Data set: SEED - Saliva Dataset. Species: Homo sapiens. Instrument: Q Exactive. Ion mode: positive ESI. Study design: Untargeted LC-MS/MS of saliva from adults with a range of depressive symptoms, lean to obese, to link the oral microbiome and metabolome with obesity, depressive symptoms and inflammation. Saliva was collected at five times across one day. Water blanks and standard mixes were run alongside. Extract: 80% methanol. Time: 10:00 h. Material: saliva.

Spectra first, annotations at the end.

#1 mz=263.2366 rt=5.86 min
57.0704:20[C4H9+] 67.0546:32[C5H7+] 81.0702:53[C6H9+] 84.9599:21 93.0698:20[C7H9+] 95.0855:39[C7H11+] 109.1014:37[C8H13+] 119.0851:23[C9H11+] 121.1011:21[C9H13+] 133.1010:25[C10H13+] 147.1166:23[C11H15+] 161.1328:24[C12H17+] 245.2264:53[C18H29+] 263.2367:100[C18H31O+ precursor]
#2 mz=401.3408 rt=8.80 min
61.8931:5 69.0702:7[C5H9+] 81.0299:6 81.0701:23[C6H9+] 95.0855:34[C7H11+] 101.0549:6 123.1169:7[C9H15+] 129.1373:7 157.1014:7[C12H13+] 175.1121:7[C12H15O+] 343.1303:8 383.3304:7[C27H43O+] 401.3411:100[C27H45O2+ precursor]
#3 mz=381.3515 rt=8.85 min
57.0705:11[C4H9+] 71.0858:9[C5H11+] 80.9482:8 81.0702:28[C6H9+] 83.0860:8[C6H11+] 95.0855:12[C7H11+] 107.0857:12[C8H11+] 133.1013:11[C10H13+] 137.1333:8[C10H17+] 145.1013:32[C11H13+] 147.1171:17[C11H15+] 159.1172:39[C12H15+] 213.1636:10[C16H21+] 381.3532:100[C28H45+ precursor]
#4 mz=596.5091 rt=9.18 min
57.0703:21[C4H9+] 71.0858:24[C5H11+] 73.0651:7[C4H9O+] 83.0857:4[C6H11+] 85.1012:17[C6H13+] 87.0440:4[C4H7O2+] 89.0597:100 111.1166:4 133.0859:45 177.1119:15 310.1518:4 327.2012:5[C14H31O8+] 341.3756:4 443.0892:3

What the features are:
1 (263.2366): Ion formula C18H31O+; adduct and structure open.
2 (401.3408): Ion formula C27H45O2+; adduct and structure open.
3 (381.3515): Ion formula C28H45+; adduct and structure open. Likely class: Steroids and steroid derivatives.
4 (596.5091): Likely formula C32H66O8 ([M+NH4]+, ion C32H70NO8+).
Candidates for C32H66O8 [M+NH4]+, with the chance of each: CCCCCCCCCCCCCCCCCCOCCOCCOCCOCCOCCOCCOCCO 0.51; other 0.49
